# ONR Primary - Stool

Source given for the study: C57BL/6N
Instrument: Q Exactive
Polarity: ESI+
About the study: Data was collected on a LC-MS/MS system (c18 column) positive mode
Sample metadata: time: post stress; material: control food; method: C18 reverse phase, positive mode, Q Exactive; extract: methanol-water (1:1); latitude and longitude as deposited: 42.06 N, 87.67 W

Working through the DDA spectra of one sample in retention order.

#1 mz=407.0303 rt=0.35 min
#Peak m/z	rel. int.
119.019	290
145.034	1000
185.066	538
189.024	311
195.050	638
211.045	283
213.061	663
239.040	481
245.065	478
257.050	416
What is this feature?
Ion C18H10F3N2O4S+; neutral C18H9F3N2O4S, RDBE 14; structure open.

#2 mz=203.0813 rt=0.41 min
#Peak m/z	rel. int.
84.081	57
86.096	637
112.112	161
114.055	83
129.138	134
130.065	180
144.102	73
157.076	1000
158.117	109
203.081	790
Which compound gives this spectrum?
Ion formula C11H11N2O2+; adduct and structure open.
Chance of each structure for C11H10N2O2 [M+H]+: Imino-tryptophan, N=C(Cc1c[nH]c2ccccc12)C(=O)O: 6%; 1,2,3,6-tetrahydropyrrolo[3,2-e]indole-2-carboxylic acid, O=C(O)C1Cc2c(ccc3[nH]ccc23)N1: 4%; something else: 90%

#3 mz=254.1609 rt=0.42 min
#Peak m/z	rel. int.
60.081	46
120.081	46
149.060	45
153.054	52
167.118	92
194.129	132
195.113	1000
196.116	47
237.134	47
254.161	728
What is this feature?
Fragments: 237.134 C11H17N4O2+, 195.113 C10H15N2O2+, 194.129 C10H16N3O+, 167.118 C9H15N2O+, 120.081 C8H10N+, 60.081 C3H10N+. Ion formula C11H20N5O2+; adduct and structure open. Likely class: Carboxylic acids and derivatives.

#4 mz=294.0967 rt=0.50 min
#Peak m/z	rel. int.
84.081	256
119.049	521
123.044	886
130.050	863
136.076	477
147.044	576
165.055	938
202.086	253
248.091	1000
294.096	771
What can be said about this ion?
Ion formula C14H16NO6+; adduct and structure open. Likely class: Carboxylic acids and derivatives.

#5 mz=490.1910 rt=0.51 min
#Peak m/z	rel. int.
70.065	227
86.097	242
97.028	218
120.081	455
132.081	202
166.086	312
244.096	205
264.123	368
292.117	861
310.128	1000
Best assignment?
Ion formula C21H32NO12+; adduct and structure open.

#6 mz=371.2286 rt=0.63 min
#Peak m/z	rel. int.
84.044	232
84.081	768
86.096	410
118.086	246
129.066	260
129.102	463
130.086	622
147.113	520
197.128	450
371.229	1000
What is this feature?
Ion formula C17H31N4O5+; adduct and structure open. Likely class: Polypeptides.
Chance of each structure: Pyroglutamylisoleucyllysine, CCC(C)C(NC(=O)C1CCC(=O)N1)C(=O)NC(CCCCN)C(=O)O as [M+H]+: 22%; PyroGlu-Leu-Lys, CC(C)CC(NC(=O)C1CCC(=O)N1)C(=O)NC(CCCCN)C(=O)O as [M+H]+: 7%; glutamylisoleucyllysine, CCC(C)C(NC(=O)C(N)CCC(=O)O)C(=O)NC(CCCCN)C(=O)O as [M+H-H2O]+: 4%; glutamylleucyllysine, CC(C)CC(NC(=O)C(N)CCC(=O)O)C(=O)NC(CCCCN)C(=O)O as [M+H-H2O]+: 4%; something else: 63%

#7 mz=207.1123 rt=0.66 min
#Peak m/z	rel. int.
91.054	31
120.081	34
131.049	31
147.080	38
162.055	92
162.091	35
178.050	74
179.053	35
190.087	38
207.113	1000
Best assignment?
Ion formula C11H15N2O2+; adduct and structure open.

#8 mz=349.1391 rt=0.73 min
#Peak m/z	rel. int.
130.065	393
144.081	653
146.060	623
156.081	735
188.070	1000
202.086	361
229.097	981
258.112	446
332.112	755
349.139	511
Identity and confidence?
Fragment formulas: 332.112 C17H18NO6+, 229.097 C13H13N2O2+, 188.070 C11H10NO2+, 156.081 C11H10N+, 146.060 C9H8NO+, 144.081 C10H10N+. Ion formula C17H21N2O6+; adduct and structure open.

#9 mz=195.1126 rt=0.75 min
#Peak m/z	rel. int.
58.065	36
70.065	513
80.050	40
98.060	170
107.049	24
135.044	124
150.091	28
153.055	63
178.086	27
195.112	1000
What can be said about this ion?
Peaks explained: 135.044 C8H7O2+, 98.060 C5H8NO+, 70.065 C4H8N+. Ion formula C10H15N2O2+; adduct and structure open.

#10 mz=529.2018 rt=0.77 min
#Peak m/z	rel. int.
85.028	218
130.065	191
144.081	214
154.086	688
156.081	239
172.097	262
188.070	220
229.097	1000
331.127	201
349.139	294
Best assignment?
Main product ions: 349.139 C17H21N2O6+, 229.097 C13H13N2O2+, 154.086 C8H12NO2+. Likely formula C23H32N2O12 ([M+H]+, ion C23H33N2O12+).

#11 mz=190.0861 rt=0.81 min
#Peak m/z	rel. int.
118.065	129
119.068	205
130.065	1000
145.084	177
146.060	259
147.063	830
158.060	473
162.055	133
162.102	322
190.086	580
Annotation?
Likely formula C11H11NO2 ([M+H]+, ion C11H12NO2+).

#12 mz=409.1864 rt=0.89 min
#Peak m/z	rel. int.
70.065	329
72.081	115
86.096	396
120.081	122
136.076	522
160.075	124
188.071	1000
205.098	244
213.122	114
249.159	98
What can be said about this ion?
Peaks explained: 188.071 C11H10NO2+, 136.076 C8H10NO+, 86.096 C5H12N+. Ion formula C22H25N4O4+; adduct and structure open. Likely class: Carboxylic acids and derivatives.
Chance of each structure: Tryptophan, NC(Cc1c[nH]c2ccccc12)C(=O)O as [2M+H]+: 25%; NCC(=O)NC(Cc1ccccc1)C(=O)NC(Cc1c[nH]c2ccccc12)C(=O)O as [M+H]+: 9%; something else: 66%

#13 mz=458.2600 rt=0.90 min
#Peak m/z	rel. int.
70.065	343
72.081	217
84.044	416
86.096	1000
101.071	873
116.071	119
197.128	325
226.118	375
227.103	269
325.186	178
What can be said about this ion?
Likely formula C20H35N5O7 ([M+H]+, ion C20H36N5O7+).
Chance of each structure for C20H35N5O7 [M+H]+: CC(C)CC(N)C(=O)NC(C(=O)NC(CCC(N)=O)C(=O)N1CCCC1C(=O)O)C(C)O (in silico): 7%; CCC(C)C(N)C(=O)NC(C(=O)NC(CCC(N)=O)C(=O)N1CCCC1C(=O)O)C(C)O (in silico): 4%; something else: 89%

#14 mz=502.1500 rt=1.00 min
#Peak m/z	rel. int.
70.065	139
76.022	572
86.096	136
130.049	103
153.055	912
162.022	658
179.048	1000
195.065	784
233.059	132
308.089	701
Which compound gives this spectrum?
Likely formula C20H27N3O10S ([M+H]+, ion C20H28N3O10S+). Likely class: Carboxylic acids and derivatives.

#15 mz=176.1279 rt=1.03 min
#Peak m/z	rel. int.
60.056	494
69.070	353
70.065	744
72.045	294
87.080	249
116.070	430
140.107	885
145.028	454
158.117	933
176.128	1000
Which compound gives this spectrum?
Likely formula C8H17NO3 ([M+H]+, ion C8H18NO3+).

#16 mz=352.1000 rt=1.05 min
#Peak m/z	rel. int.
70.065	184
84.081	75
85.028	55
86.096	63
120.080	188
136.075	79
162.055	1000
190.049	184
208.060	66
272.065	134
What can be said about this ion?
Assigned ions: 162.055 C9H8NO2+, 120.080 C8H10N+, 70.065 C4H8N+. Ion formula C16H18NO8+; adduct and structure open.

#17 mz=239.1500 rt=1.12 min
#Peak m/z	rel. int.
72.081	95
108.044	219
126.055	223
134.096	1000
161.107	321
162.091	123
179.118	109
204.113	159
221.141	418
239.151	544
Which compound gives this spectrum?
Ion formula C11H19N4O2+; adduct and structure open.

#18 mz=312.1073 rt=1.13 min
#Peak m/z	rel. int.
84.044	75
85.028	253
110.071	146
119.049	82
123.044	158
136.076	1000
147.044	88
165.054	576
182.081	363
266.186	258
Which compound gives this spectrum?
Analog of Glutamyltyrosine (NC(CCC(O)=NC(Cc1ccc(O)cc1)C(=O)O)C(=O)O); mass difference +0.9840, +O -HN. Formula C14H17NO7, [M+H]+. Treat the relationship as a lead only.

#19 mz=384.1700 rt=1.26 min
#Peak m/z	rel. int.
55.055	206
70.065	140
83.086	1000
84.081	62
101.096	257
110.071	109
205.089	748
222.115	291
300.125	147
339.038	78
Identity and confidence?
Likely formula C15H29NO8S ([M+H]+, ion C15H30NO8S+).
Chance of each structure for C15H29NO8S [M+H]+: NC(CSCCCCCCOC1OC(CO)C(O)C(O)C1O)C(=O)O (in silico): 18%; something else: 82%

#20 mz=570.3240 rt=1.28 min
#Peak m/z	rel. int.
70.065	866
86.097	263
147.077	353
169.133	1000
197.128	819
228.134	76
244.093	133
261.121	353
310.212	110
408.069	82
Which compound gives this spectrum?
Likely formula C25H43N7O8 ([M+H]+, ion C25H44N7O8+). Likely class: Polypeptides.

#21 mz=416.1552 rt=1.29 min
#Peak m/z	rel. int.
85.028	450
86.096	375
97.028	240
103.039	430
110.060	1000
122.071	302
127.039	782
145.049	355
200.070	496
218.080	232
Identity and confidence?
Likely formula C18H25NO10 ([M+H]+, ion C18H26NO10+). Likely class: Saccharolipids.
Chance of each structure for C18H25NO10 [M+H]+: CC(O)(CC(=O)O)CC(=O)OCC1OC(Oc2ccc(N)cc2)C(O)C(O)C1O (in silico): 10%; something else: 90%

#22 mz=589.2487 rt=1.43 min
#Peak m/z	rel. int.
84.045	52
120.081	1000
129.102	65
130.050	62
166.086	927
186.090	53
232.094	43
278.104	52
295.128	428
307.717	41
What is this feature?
Peaks explained: 166.086 C9H12NO2+, 120.081 C8H10N+. Ion formula C28H37N4O10+; adduct and structure open. Likely class: Carboxylic acids and derivatives.
Chance of each structure for C14H18N2O5 [2M+H]+: Glutamylphenylalanine, NC(CCC(=O)NC(Cc1ccccc1)C(=O)O)C(=O)O: 30%; something else: 70%

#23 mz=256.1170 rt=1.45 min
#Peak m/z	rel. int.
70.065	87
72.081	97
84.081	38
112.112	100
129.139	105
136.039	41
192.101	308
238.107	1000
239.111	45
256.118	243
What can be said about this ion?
Likely formula C12H17NO5 ([M+H]+, ion C12H18NO5+). Likely class: Carboxylic acids and derivatives.

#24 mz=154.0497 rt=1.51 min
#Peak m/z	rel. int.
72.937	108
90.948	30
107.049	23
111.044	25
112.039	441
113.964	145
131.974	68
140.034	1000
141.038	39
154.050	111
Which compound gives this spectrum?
Likely formula C7H7NO3 ([M+H]+, ion C7H8NO3+). Likely class: Pyridines and derivatives.
Chance of each structure for C7H7NO3 [M+H]+: methyl 3-hydroxypyridine-2-carboxylate, COC(=O)c1ncccc1O: 9%; methyl 5-hydroxypyridine-2-carboxylate, COC(=O)c1ccc(O)cn1: 6%; methyl 4-methylidene-5-oxo-1H-pyrrole-2-carboxylate, C=C1C=C(C(=O)OC)NC1=O: 3%; something else: 82%

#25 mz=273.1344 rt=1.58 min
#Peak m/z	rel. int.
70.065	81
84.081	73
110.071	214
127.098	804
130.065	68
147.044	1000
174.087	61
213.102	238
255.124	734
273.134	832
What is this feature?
Likely formula C14H16N4O2 ([M+H]+, ion C14H17N4O2+).

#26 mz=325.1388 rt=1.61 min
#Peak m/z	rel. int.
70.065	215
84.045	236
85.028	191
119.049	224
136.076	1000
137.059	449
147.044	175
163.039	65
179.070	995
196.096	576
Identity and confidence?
Fragment formulas: 196.096 C10H14NO3+, 179.070 C10H11O3+, 137.059 C8H9O2+, 136.076 C8H10NO+, 119.049 C8H7O+, 84.045 C4H6NO+. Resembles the [M+H]+ spectrum of Glutamyltyrosine (NC(CCC(O)=NC(Cc1ccc(O)cc1)C(=O)O)C(=O)O, m/z 311.1238); the precursor differs by +CH2. That gives C15H20N2O6 ([M+H]+). Treat the relationship as a lead only.

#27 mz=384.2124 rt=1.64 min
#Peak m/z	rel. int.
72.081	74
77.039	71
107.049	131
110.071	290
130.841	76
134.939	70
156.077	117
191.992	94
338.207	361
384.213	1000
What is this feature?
Level 4: C18H29N3O6 | [M+H]+.

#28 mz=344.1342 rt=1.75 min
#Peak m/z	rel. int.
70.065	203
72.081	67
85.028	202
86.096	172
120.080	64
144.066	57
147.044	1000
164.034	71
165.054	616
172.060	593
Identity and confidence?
Ion formula C15H22NO8+; adduct and structure open.

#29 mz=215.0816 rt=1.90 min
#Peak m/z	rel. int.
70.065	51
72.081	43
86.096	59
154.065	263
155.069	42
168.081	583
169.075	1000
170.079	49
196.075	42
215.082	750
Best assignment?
Likely formula C12H10N2O2 ([M+H]+, ion C12H11N2O2+).
Chance of each structure for C12H10N2O2 [M+H]+: 4,9-dihydro-3H-pyrido[3,4-b]indole-3-carboxylic acid, O=C(O)C1Cc2c([nH]c3ccccc23)C=N1: 49%; something else: 51%

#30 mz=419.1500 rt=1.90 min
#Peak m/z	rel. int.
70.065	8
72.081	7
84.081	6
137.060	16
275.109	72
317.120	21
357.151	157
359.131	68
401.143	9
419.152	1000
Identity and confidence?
Likely formula C16H28O11 ([M+Na]+, ion C16H28NaO11+).
Chance of each structure for C16H28O11 [M+Na]+: CC(O)C(C)OC1OC(COC(=O)CC(C)(O)CC(=O)O)C(O)C(O)C1O (in silico): 10%; something else: 90%

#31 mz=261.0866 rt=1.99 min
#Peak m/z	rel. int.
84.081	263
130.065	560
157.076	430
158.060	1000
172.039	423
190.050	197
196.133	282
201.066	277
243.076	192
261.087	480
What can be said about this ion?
Peaks explained: 158.060 C10H8NO+, 130.065 C9H8N+. Likely formula C13H12N2O4 ([M+H]+, ion C13H13N2O4+).

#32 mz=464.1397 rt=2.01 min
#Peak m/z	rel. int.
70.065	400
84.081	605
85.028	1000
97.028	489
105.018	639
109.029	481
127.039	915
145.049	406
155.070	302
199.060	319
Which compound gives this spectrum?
Peaks explained: 145.049 C6H9O4+, 127.039 C6H7O3+, 109.029 C6H5O2+, 105.018 C3H5O4+, 97.028 C5H5O2+, 85.028 C4H5O2+. Ion formula C18H26NO13+; adduct and structure open. Likely class: Tannins.

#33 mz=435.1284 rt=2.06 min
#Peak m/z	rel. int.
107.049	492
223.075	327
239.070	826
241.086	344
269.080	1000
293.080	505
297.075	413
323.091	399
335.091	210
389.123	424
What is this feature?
Main product ions: 269.080 C16H13O4+, 239.070 C15H11O3+. Ion formula C21H23O10+; adduct and structure open.

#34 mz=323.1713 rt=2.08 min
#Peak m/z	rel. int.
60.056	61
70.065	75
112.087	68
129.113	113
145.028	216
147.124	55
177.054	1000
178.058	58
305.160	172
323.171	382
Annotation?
Likely formula C15H22N4O4 ([M+H]+, ion C15H23N4O4+). Likely class: Cinnamic acids and derivatives.
Chance of each structure for C15H22N4O4 [M+H]+: COc1cc(C=CC(=O)NCCC(O)CNC(=N)N)ccc1O (in silico): 11%; COc1cc(C=CC(=O)NCC(O)CCNC(=N)N)ccc1O (in silico): 3%; something else: 86%

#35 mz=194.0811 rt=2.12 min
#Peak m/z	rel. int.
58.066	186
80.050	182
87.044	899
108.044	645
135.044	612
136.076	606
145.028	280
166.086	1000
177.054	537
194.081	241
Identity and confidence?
Ion formula C10H12NO3+; adduct and structure open.
Chance of each structure: 4-[2-formyl-5-(hydroxymethyl)pyrrol-1-yl]butanoic acid, O=Cc1ccc(CO)n1CCCC(=O)O as [M+H-H2O]+: 49%; CCC1C(=O)OCc2ccc(C=O)n21 as [M+H]+: 9%; something else: 42%

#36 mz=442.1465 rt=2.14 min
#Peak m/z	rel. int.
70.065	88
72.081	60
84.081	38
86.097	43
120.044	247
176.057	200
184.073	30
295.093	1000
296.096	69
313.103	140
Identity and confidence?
folic acid, C19H19N7O6, [M+H]+, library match (level 2). SMILES Nc1nc(=O)c2nc(CNc3ccc(C(=O)NC(CCC(=O)O)C(=O)O)cc3)cnc2[nH]1. Compound class: Organic acids and derivatives / Carboxylic acids and derivatives.

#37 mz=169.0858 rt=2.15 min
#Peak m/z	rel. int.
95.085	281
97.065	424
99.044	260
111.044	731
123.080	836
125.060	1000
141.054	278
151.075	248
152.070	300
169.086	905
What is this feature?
Peaks explained: 141.054 C7H9O3+, 125.060 C7H9O2+, 123.080 C8H11O+, 111.044 C6H7O2+, 97.065 C6H9O+, 95.085 C7H11+. Likely formula C9H12O3 ([M+H]+, ion C9H13O3+).

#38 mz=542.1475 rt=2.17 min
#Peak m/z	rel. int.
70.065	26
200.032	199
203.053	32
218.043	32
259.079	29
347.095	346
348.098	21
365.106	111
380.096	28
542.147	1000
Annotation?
Likely formula C21H29NO14 ([M+Na]+, ion C21H29NNaO14+).
Chance of each structure for C21H29NO14 [M+Na]+: COc1ccc2c(c1)OC(OC1OC(COC3OC(CO)C(O)C(O)C3O)C(O)C(O)C1O)C(=O)N2 (in silico): 15%; O=C1C(COC2OC(COC3OC(CO)C(O)C(O)C3O)C(O)C(O)C2O)Oc2ccccc2N1O (in silico): 3%; something else: 82%
